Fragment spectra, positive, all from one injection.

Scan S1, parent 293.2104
55.0551 10 C4H7+
67.0549 21 C5H7+
69.0705 19 C5H9+
79.0548 13 C6H7+
81.0705 25 C6H9+
91.0547 13 C7H7+
93.0703 18 C7H9+
95.0859 15 C7H11+
105.0702 18 C8H9+
107.0858 13 C8H11+
109.0651 9 C7H9O+
119.0856 11 C9H11+
131.0855 10 C10H11+
133.1012 14 C10H13+
145.1011 10 C11H13+
257.1895 14 C18H25O+ (2 H2O lost)
275.2003 100 C18H27O2+ (H2O lost)
293.2094 29 C18H29O3+ precursor
-> C18H29O3+; most likely C18H28O3 as [M+H]+. No structure assigned. Class: Fatty Acyls. CE 27.5.

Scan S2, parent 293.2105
55.0550 50 C4H7+
67.0549 42 C5H7+
79.0548 83 C6H7+
81.0704 32 C6H9+
83.0497 20 C5H7O+
91.0547 30 C7H7+
93.0703 49 C7H9+
97.1015 24 C7H13+
105.0702 34 C8H9+
107.0494 40 C7H7O+
107.0858 71 C8H11+
119.0857 23 C9H11+
121.1013 21 C9H13+
125.0961 23 C8H13O+
133.1009 22 C10H13+
149.0959 77 C10H13O+
189.1120 20
275.2003 100 C18H27O2+ (H2O lost)
-> Ion formula C18H29O3+; adduct and structure open. Class: Fatty Acyls. CE 27.5.

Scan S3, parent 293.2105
55.0550 21 C4H7+
67.0549 45 C5H7+
69.0706 27 C5H9+
79.0548 38 C6H7+
81.0704 100 C6H9+
91.0546 30 C7H7+
93.0703 29 C7H9+
95.0495 18 C6H7O+
95.0859 36 C7H11+
105.0701 31 C8H9+
107.0858 29 C8H11+
109.0649 23 C7H9O+
119.0857 32 C9H11+
133.1010 23 C10H13+
137.0595 28 C8H9O2+
147.1168 19 C11H15+
275.2002 79 C18H27O2+ (H2O lost)
293.2107 46 C18H29O3+ precursor
-> Ion formula C18H29O3+; adduct and structure open. Class: Fatty Acyls. CE 27.5.

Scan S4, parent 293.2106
55.0550 23 C4H7+
67.0549 36 C5H7+
69.0706 26 C5H9+
79.0548 35 C6H7+
81.0704 62 C6H9+
91.0546 31 C7H7+
93.0703 34 C7H9+
95.0859 39 C7H11+
105.0701 28 C8H9+
107.0858 46 C8H11+
109.1014 24 C8H13+
119.0856 24 C9H11+
121.1013 18 C9H13+
133.1010 23 C10H13+
147.0439 53 C9H7O2+
149.0959 16 C10H13O+
275.2002 100 C18H27O2+ (H2O lost)
293.2110 36 C18H29O3+ precursor
-> Ion formula C18H29O3+; adduct and structure open. Class: Fatty Acyls. CE 27.5.

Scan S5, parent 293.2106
55.0550 41 C4H7+
67.0549 41 C5H7+
69.0706 23 C5H9+
79.0548 50 C6H7+
81.0704 46 C6H9+
83.0860 23 C6H11+
91.0547 38 C7H7+
93.0703 35 C7H9+
95.0859 32 C7H11+
97.1016 20 C7H13+
105.0701 36 C8H9+
107.0858 91 C8H11+
109.1014 19 C8H13+
119.0856 28 C9H11+
121.1012 23 C9H13+
133.1011 27 C10H13+
275.2003 100 C18H27O2+ (H2O lost)
293.2105 38 C18H29O3+ precursor
-> Ion formula C18H29O3+; adduct and structure open. Class: Fatty Acyls. CE 27.5.

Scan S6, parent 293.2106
55.0186 9 C3H3O+
55.0550 12 C4H7+
67.0550 16 C5H7+
79.0548 22 C6H7+
81.0705 17 C6H9+
91.0546 16 C7H7+
93.0703 13 C7H9+
95.0860 11 C7H11+
97.0652 13 C6H9O+
105.0702 16 C8H9+
107.0858 43 C8H11+
119.0856 10 C9H11+
125.0963 9 C8H13O+
133.1014 11 C10H13+
137.0596 100 C8H9O2+
237.1122 10
275.2003 55 C18H27O2+ (H2O lost)
293.2090 10 C18H29O3+ precursor
-> Ion formula C18H29O3+; adduct and structure open. CE 27.5.

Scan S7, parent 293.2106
55.0550 36 C4H7+
67.0549 40 C5H7+
69.0706 22 C5H9+
79.0548 46 C6H7+
81.0704 43 C6H9+
91.0547 50 C7H7+
93.0703 42 C7H9+
95.0859 29 C7H11+
97.1016 20 C7H13+
105.0701 42 C8H9+
107.0858 100 C8H11+
119.0856 30 C9H11+
125.0961 19 C8H13O+
133.1011 32 C10H13+
219.1740 60 C15H23O+ (C3H6O2 lost)
237.1118 25
275.2003 98 C18H27O2+ (H2O lost)
293.2102 28 C18H29O3+ precursor
-> Ion formula C18H29O3+; adduct and structure open. CE 27.5.

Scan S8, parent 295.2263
55.0550 53 C4H7+
67.0549 82 C5H7+
69.0706 40 C5H9+
71.0862 31 C5H11+
79.0548 51 C6H7+
81.0704 82 C6H9+
83.0861 38 C6H11+
91.0546 34 C7H7+
93.0703 60 C7H9+
95.0859 49 C7H11+
99.0809 30 C6H11O+
105.0701 33 C8H9+
107.0857 38 C8H11+
111.0807 26 C7H11O+
133.1009 30 C10H13+
135.1166 25 C10H15+
277.2161 100 C18H29O2+ (H2O lost)
295.2272 50 C18H31O3+ precursor
-> Ion formula C18H31O3+; adduct and structure open. CE 27.5.

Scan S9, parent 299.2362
81.0704 50 C6H9+
93.0703 23 C7H9+
95.0859 23 C7H11+
105.0701 23 C8H9+
107.0857 22 C8H11+
109.1013 15 C8H13+
119.0856 19 C9H11+
131.0854 21 C10H11+
133.1011 29 C10H13+
145.1009 24 C11H13+
149.1322 17 C11H17+
157.1010 32 C12H13+
159.1166 26 C12H15+
185.1322 17 C14H17+
199.1477 16 C15H19+
239.1789 17 C18H23+ (C3H8O lost)
281.2258 94 C21H29+ (H2O lost)
299.2363 100 C21H31O+ precursor
-> Ion formula C21H31O+; adduct and structure open. Class: Steroids and steroid derivatives. CE 27.5.

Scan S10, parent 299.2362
67.0550 15 C5H7+
81.0704 30 C6H9+
93.0703 27 C7H9+
95.0859 28 C7H11+
105.0701 21 C8H9+
107.0857 30 C8H11+
109.1013 21 C8H13+
119.0856 24 C9H11+
121.1012 29 C9H13+
133.1011 21 C10H13+
135.0804 17 C9H11O+
135.1167 73 C10H15+
147.1167 28 C11H15+
159.1166 18 C12H15+
161.1324 38 C12H17+
227.1791 41 C17H23+ (C4H8O lost)
281.2260 31 C21H29+ (H2O lost)
299.2365 100 C21H31O+ precursor
-> Ion formula C21H31O+; adduct and structure open. Class: Steroids and steroid derivatives. CE 27.5.

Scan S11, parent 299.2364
81.0704 37 C6H9+
93.0703 16 C7H9+
95.0859 22 C7H11+
105.0701 22 C8H9+
107.0857 18 C8H11+
119.0856 17 C9H11+
131.0854 16 C10H11+
133.1011 23 C10H13+
145.1010 22 C11H13+
157.1010 27 C12H13+
159.1167 22 C12H15+
185.1323 16 C14H17+
199.1478 16 C15H19+
211.1477 16 C16H19+ (C5H12O lost)
225.1632 17 C17H21+ (C4H10O lost)
239.1790 19 C18H23+ (C3H8O lost)
281.2258 93 C21H29+ (H2O lost)
299.2364 100 C21H31O+ precursor
-> Ion formula C21H31O+; adduct and structure open. Class: Steroids and steroid derivatives. CE 27.5.
Ranked candidates for C21H32O2 [M+H-H2O]+: 5beta-pregnan-3,20-dione, CC(=O)C1CCC2C3CCC4CC(=O)CCC4(C)C3CCC12C, p=0.29; C=C1CCC2C3CCC4CC(C)(O)CCC4(C=O)C3CCC12C, p=0.04; other, p=0.67

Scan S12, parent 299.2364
67.0549 18 C5H7+
79.0548 17 C6H7+
81.0704 100 C6H9+
91.0546 16 C7H7+
93.0703 25 C7H9+
95.0859 31 C7H11+
105.0701 24 C8H9+
107.0857 21 C8H11+
109.1014 15 C8H13+
119.0855 17 C9H11+
131.0855 19 C10H11+
133.1012 18 C10H13+
145.1010 25 C11H13+
147.1166 16 C11H15+
157.1011 39 C12H13+
159.1167 26 C12H15+
281.2259 93 C21H29+ (H2O lost)
299.2361 67 C21H31O+ precursor
-> Ion formula C21H31O+; adduct and structure open. CE 27.5.

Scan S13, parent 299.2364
81.0704 40 C6H9+
93.0703 16 C7H9+
95.0859 21 C7H11+
105.0701 17 C8H9+
107.0856 16 C8H11+
119.0855 18 C9H11+
133.1011 20 C10H13+
145.1010 22 C11H13+
157.1009 30 C12H13+
159.1166 21 C12H15+
171.1166 16 C13H15+
183.1166 16 C14H15+
185.1323 17 C14H17+
211.1478 19 C16H19+ (C5H12O lost)
225.1634 16 C17H21+ (C4H10O lost)
239.1788 20 C18H23+ (C3H8O lost)
281.2259 98 C21H29+ (H2O lost)
299.2362 100 C21H31O+ precursor
-> Ion formula C21H31O+; adduct and structure open. Class: Steroids and steroid derivatives. CE 27.5.
Ranked candidates for C21H32O2 [M+H-H2O]+: 5beta-pregnan-3,20-dione, CC(=O)C1CCC2C3CCC4CC(=O)CCC4(C)C3CCC12C, p=0.29; C=C1CCC2C3CCC4CC(C)(O)CCC4(C=O)C3CCC12C, p=0.04; other, p=0.67

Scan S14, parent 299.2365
79.0548 17 C6H7+
81.0704 31 C6H9+
93.0703 27 C7H9+
95.0859 27 C7H11+
105.0701 23 C8H9+
107.0858 29 C8H11+
109.1013 20 C8H13+
119.0855 28 C9H11+
121.1012 26 C9H13+
133.1010 20 C10H13+
135.0804 19 C9H11O+
135.1166 68 C10H15+
147.1166 26 C11H15+
159.1166 20 C12H15+
161.1322 35 C12H17+
227.1790 40 C17H23+ (C4H8O lost)
281.2257 32 C21H29+ (H2O lost)
299.2362 100 C21H31O+ precursor
-> Ion formula C21H31O+; adduct and structure open. Class: Steroids and steroid derivatives. CE 27.5.

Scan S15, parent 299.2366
67.0549 19 C5H7+
81.0705 31 C6H9+
93.0703 29 C7H9+
95.0860 28 C7H11+
105.0702 23 C8H9+
107.0858 30 C8H11+
109.1014 21 C8H13+
119.0857 27 C9H11+
121.1013 29 C9H13+
133.1011 20 C10H13+
135.0804 19 C9H11O+
135.1167 68 C10H15+
147.1167 27 C11H15+
159.1167 22 C12H15+
161.1324 34 C12H17+
227.1792 38 C17H23+ (C4H8O lost)
281.2259 32 C21H29+ (H2O lost)
299.2364 100 C21H31O+ precursor
-> Ion formula C21H31O+; adduct and structure open. CE 27.5.

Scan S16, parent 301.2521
67.0549 22 C5H7+
81.0704 51 C6H9+
93.0703 36 C7H9+
95.0859 75 C7H11+
105.0701 32 C8H9+
107.0857 41 C8H11+
109.1013 22 C8H13+
119.0856 34 C9H11+
121.1012 27 C9H13+
133.1011 42 C10H13+
135.1167 29 C10H15+
145.1010 23 C11H13+
147.1167 26 C11H15+
161.1322 22 C12H17+
175.1480 27 C13H19+
189.1635 57 C14H21+
283.2415 78 C21H31+ (H2O lost)
301.2519 100 C21H33O+ precursor
-> Ion formula C21H33O+; adduct and structure open. Class: Steroids and steroid derivatives. CE 27.5.

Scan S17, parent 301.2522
67.0550 26 C5H7+
81.0704 49 C6H9+
91.0547 23 C7H7+
93.0703 35 C7H9+
95.0859 87 C7H11+
105.0701 38 C8H9+
107.0858 43 C8H11+
109.1014 24 C8H13+
119.0856 36 C9H11+
121.1013 32 C9H13+
133.1011 37 C10H13+
135.1167 28 C10H15+
147.1167 23 C11H15+
175.1479 26 C13H19+
187.1480 23 C14H19+
189.1636 53 C14H21+
283.2415 66 C21H31+ (H2O lost)
301.2516 100 C21H33O+ precursor
-> Ion formula C21H33O+; adduct and structure open. Class: Steroids and steroid derivatives. CE 27.5.

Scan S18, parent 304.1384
69.0342 11 C4H5O+
69.0706 34 C5H9+
71.0862 17 C5H11+
85.0289 53 C4H5O2+
97.0288 34 C5H5O2+
109.0285 9 C6H5O2+
114.0916 18 C6H12NO+
123.0441 22 C7H7O2+
127.0389 18 C6H7O3+
142.0861 100 C7H12NO2+
149.0232 20 C8H5O3+
153.0180 37 C7H5O4+
184.0966 64 C9H14NO3+
208.0965 15 C11H14NO3+ (C2H8O4 lost)
231.0650 14
250.1073 8 C13H16NO4+ (3 H2O lost)
259.0598 18
287.0544 8
-> Ion formula C13H22NO7+; adduct and structure open. CE 27.5.

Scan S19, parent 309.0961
81.0340 1
91.0546 4
109.0286 1
109.1014 1
119.0492 14 C8H7O+
137.0959 1
147.0439 100 C9H7O2+
148.0473 2
309.0969 1 C15H17O7+ precursor
-> Ion formula C15H17O7+; adduct and structure open. Class: Cinnamic acids and derivatives. CE 27.5.

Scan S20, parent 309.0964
67.0550 2
69.0342 5 C4H5O+
69.0705 3
81.0341 17 C5H5O+
81.0704 4
85.0289 5 C4H5O2+
91.0546 8 C7H7+
95.0859 3
109.0287 7 C6H5O2+
109.1014 4
119.0493 23 C8H7O+
127.0391 2
137.0960 2
147.0439 100 C9H7O2+
148.0473 2
165.0545 3
291.0858 18 C15H15O6+ (H2O lost)
309.0974 2 C15H17O7+ precursor
-> Ion formula C15H17O7+; adduct and structure open. Class: Cinnamic acids and derivatives. CE 27.5.

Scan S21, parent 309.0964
81.0340 3
85.0289 1
91.0547 5 C7H7+
97.0287 1
109.0284 1
119.0493 16 C8H7O+
147.0439 100 C9H7O2+
148.0471 3
165.0547 1
291.0857 3
309.0965 2 C15H17O7+ precursor
-> Ion formula C15H17O7+; adduct and structure open. Class: Cinnamic acids and derivatives. CE 27.5.

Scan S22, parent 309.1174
57.0342 5 C3H5O+
69.0342 4 C4H5O+
71.0498 11 C4H7O+
75.0446 6 C3H7O2+
81.0341 9 C5H5O+
81.0704 8 C6H9+
85.0289 48 C4H5O2+
91.0546 8 C7H7+
95.0859 4 C7H11+
109.0286 6 C6H5O2+
109.1013 7 C8H13+
119.0492 20 C8H7O+
129.0547 11 C6H9O3+
137.0956 4 C9H13O+
147.0438 100 C9H7O2+
147.0647 8 C6H11O4+
177.0544 7 C10H9O3+
291.0857 7
-> Ion formula C12H21O9+; adduct and structure open. CE 27.5.

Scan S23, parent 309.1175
57.0343 5 C3H5O+
67.0549 5 C5H7+
69.0342 4
71.0499 11 C4H7O+
75.0447 6 C3H7O2+
81.0341 9 C5H5O+
81.0704 7 C6H9+
85.0289 45 C4H5O2+
91.0547 8 C7H7+
109.0286 6 C6H5O2+
109.1013 6 C8H13+
119.0493 20 C8H7O+
129.0547 11 C6H9O3+
137.0959 4 C9H13O+
147.0439 100 C9H7O2+
147.0645 7 C6H11O4+
163.0386 4 C9H7O3+
291.0862 6
-> Ion formula C12H21O9+; adduct and structure open. CE 27.5.

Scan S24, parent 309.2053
57.0343 33 C3H5O+
67.0549 25 C5H7+
79.0548 13 C6H7+
81.0705 12 C6H9+
85.0653 36 C5H9O+
91.0546 10 C7H7+
93.0703 13 C7H9+
95.0496 41 C6H7O+
95.0859 6 C7H11+
105.0703 9 C8H9+
107.0859 8 C8H11+
109.0650 38 C7H9O+
113.0599 100 C6H9O2+
131.0855 7 C10H11+
135.0803 34 C9H11O+
217.1585 9 C15H21O+ (C3H8O3 lost)
273.1846 15 C18H25O2+ (2 H2O lost)
291.1949 53 C18H27O3+ (H2O lost)
-> Ion formula C18H29O4+; adduct and structure open. CE 27.5.
Ranked candidates for C18H28O4 [M+H]+: 9-L1-PhytoP (LMFA02030005), CCC1=C(C=CC(O)CCCCCCCC(=O)O)CCC1=O, p=0.11; other, p=0.89

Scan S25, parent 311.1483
69.0342 20 C4H5O+
79.0548 31 C6H7+
81.0340 16 C5H5O+
81.0704 7 C6H9+
85.0290 16 C4H5O2+
91.0547 20 C7H7+
93.0703 92 C7H9+
95.0497 6 C6H7O+
105.0702 19 C8H9+
107.0858 22 C8H11+
109.0286 8 C6H5O2+
121.1012 100 C9H13+
127.0390 6 C6H7O3+
131.0856 11 C10H11+
149.0960 49 C10H13O+
167.1064 6 C10H15O2+
293.1380 9 C16H21O5+ (H2O lost)
311.1518 8 C16H23O6+ precursor
-> Ion formula C16H23O6+; adduct and structure open. CE 27.5.

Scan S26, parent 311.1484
55.0550 7 C4H7+
69.0342 23 C4H5O+
79.0548 25 C6H7+
81.0341 29 C5H5O+
81.0705 11 C6H9+
85.0290 17 C4H5O2+
91.0547 21 C7H7+
93.0703 86 C7H9+
97.0288 9 C5H5O2+
105.0702 18 C8H9+
107.0858 19 C8H11+
109.0287 14 C6H5O2+
119.0857 22 C9H11+
121.1012 100 C9H13+
131.0855 12 C10H11+
149.0960 52 C10H13O+
167.1070 11 C10H15O2+
293.1377 16 C16H21O5+ (H2O lost)
-> Ion formula C16H23O6+; adduct and structure open. CE 27.5.

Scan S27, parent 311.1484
67.0549 10 C5H7+
69.0342 25 C4H5O+
79.0548 32 C6H7+
81.0341 27 C5H5O+
81.0704 15 C6H9+
85.0289 15 C4H5O2+
91.0546 22 C7H7+
93.0703 100 C7H9+
105.0702 17 C8H9+
107.0858 26 C8H11+
109.0286 13 C6H5O2+
109.1013 13 C8H13+
119.0856 14 C9H11+
121.1012 98 C9H13+
131.0855 11 C10H11+
149.0960 37 C10H13O+
167.1066 10 C10H15O2+
293.1382 12 C16H21O5+ (H2O lost)
-> Ion formula C16H23O6+; adduct and structure open. CE 27.5.

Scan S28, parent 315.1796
67.0549 16 C5H7+
69.0342 19 C4H5O+
79.0548 18 C6H7+
81.0704 33 C6H9+
83.0496 13 C5H7O+
85.0289 40 C4H5O2+
91.0547 24 C7H7+
93.0703 86 C7H9+
95.0496 13 C6H7O+
95.0859 42 C7H11+
97.0286 13 C5H5O2+
105.0703 24 C8H9+
107.0858 100 C8H11+
109.1014 13 C8H13+
119.0858 15 C9H11+
135.1167 81 C10H15+
153.1272 22 C10H17O+
165.1272 21 C11H17O+
-> Ion formula C16H27O6+; adduct and structure open. CE 27.5.

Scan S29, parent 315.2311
81.0704 7 C6H9+
91.0546 10 C7H7+
93.0702 9 C7H9+
95.0858 6 C7H11+
105.0701 8 C8H9+
107.0857 6 C8H11+
111.0807 5 C7H11O+
119.0856 7 C9H11+
121.1011 4 C9H13+
131.0853 5 C10H11+
133.1011 7 C10H13+
143.0854 5 C11H11+
145.1009 7 C11H13+
157.1010 8 C12H13+
159.1169 6 C12H15+
171.1168 5 C13H15+
185.1322 6 C14H17+
315.2313 100 C21H31O2+ precursor
-> Ion formula C21H31O2+; adduct and structure open. CE 27.5.
